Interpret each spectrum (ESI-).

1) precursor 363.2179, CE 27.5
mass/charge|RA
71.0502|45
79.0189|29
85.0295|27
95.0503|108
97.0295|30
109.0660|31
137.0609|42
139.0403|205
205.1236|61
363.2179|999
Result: Likely formula C21H32O5 ([M-H]-, ion C21H31O5-).
Fragment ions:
m/z 363.2179 C21H31O5- precursor
m/z 205.1236 C13H17O2-
m/z 139.0403 C7H7O3-
m/z 137.0609 C8H9O2-
m/z 109.0660 C7H9O-
m/z 97.0295 C5H5O2-
m/z 95.0503 C6H7O-
m/z 85.0295 C4H5O2-
m/z 79.0189 C5H3O-
m/z 71.0502 C4H7O-

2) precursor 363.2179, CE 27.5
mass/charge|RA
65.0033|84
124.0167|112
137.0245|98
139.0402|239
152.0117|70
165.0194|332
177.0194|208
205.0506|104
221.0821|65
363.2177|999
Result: Likely formula C21H32O5 ([M-H]-, ion C21H31O5-).
Fragment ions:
m/z 363.2177 C21H31O5- precursor
m/z 221.0821 C12H13O4-
m/z 205.0506 C11H9O4-
m/z 177.0194 C9H5O4-
m/z 165.0194 C8H5O4-
m/z 152.0117 C7H4O4-•
m/z 139.0402 C7H7O3-
m/z 137.0245 C7H5O3-
m/z 124.0167 C6H4O3-•
m/z 65.0033 C4HO-

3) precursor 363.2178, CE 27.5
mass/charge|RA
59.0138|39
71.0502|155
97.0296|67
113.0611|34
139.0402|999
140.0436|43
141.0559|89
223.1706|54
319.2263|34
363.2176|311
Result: Likely formula C21H32O5 ([M-H]-, ion C21H31O5-).
Fragment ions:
m/z 363.2176 C21H31O5- precursor
m/z 223.1706 C14H23O2-
m/z 141.0559 C7H9O3-
m/z 139.0402 C7H7O3-
m/z 97.0296 C5H5O2-
m/z 71.0502 C4H7O-

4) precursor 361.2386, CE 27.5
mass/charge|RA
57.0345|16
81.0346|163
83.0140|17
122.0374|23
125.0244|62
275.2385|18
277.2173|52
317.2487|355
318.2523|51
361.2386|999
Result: Likely formula C22H34O4 ([M-H]-, ion C22H33O4-).
Ranked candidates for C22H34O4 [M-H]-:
0.49 1-(2,4,6-trihydroxyphenyl)hexadec-4-en-1-one, CCCCCCCCCCCC=CCCC(=O)c1c(O)cc(O)cc1O
0.51 something else
Fragment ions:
m/z 361.2386 C22H33O4- precursor
m/z 317.2487 C21H33O2-
m/z 277.2173 C18H29O2-
m/z 275.2385 C19H31O-
m/z 125.0244 C6H5O3-
m/z 83.0140 C4H3O2-
m/z 81.0346 C5H5O-
m/z 57.0345 C3H5O-

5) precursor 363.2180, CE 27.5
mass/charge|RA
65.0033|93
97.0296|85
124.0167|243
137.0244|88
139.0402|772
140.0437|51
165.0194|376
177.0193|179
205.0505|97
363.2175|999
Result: Likely formula C21H32O5 ([M-H]-, ion C21H31O5-).
Fragment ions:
m/z 363.2175 C21H31O5- precursor
m/z 205.0505 C11H9O4-
m/z 177.0193 C9H5O4-
m/z 165.0194 C8H5O4-
m/z 139.0402 C7H7O3-
m/z 137.0244 C7H5O3-
m/z 124.0167 C6H4O3-•
m/z 97.0296 C5H5O2-
m/z 65.0033 C4HO-

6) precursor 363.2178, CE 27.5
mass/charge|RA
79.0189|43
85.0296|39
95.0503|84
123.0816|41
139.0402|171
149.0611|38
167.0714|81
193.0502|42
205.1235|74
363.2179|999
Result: Likely formula C21H32O5 ([M-H]-, ion C21H31O5-).
Fragment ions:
m/z 363.2179 C21H31O5- precursor
m/z 205.1235 C13H17O2-
m/z 193.0502 C10H9O4-
m/z 167.0714 C9H11O3-
m/z 149.0611 C9H9O2-
m/z 139.0402 C7H7O3-
m/z 123.0816 C8H11O-
m/z 95.0503 C6H7O-
m/z 85.0296 C4H5O2-
m/z 79.0189 C5H3O-

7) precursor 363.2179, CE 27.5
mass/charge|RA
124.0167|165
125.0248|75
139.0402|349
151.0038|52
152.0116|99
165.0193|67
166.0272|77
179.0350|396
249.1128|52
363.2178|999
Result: Likely formula C21H32O5 ([M-H]-, ion C21H31O5-).
Fragment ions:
m/z 363.2178 C21H31O5- precursor
m/z 249.1128 C14H17O4-
m/z 179.0350 C9H7O4-
m/z 166.0272 C8H6O4-•
m/z 165.0193 C8H5O4-
m/z 152.0116 C7H4O4-•
m/z 139.0402 C7H7O3-
m/z 125.0248 C6H5O3-
m/z 124.0167 C6H4O3-•

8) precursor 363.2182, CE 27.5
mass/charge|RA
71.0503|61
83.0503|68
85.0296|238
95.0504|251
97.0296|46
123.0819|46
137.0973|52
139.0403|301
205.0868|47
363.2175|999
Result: Likely formula C21H32O5 ([M-H]-, ion C21H31O5-).
Fragment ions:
m/z 363.2175 C21H31O5- precursor
m/z 205.0868 C12H13O3-
m/z 139.0403 C7H7O3-
m/z 137.0973 C9H13O-
m/z 123.0819 C8H11O-
m/z 97.0296 C5H5O2-
m/z 95.0504 C6H7O-
m/z 85.0296 C4H5O2-
m/z 83.0503 C5H7O-
m/z 71.0503 C4H7O-

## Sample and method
Source given for the study: Syzygium hancei
Instrument: Q Exactive
Project: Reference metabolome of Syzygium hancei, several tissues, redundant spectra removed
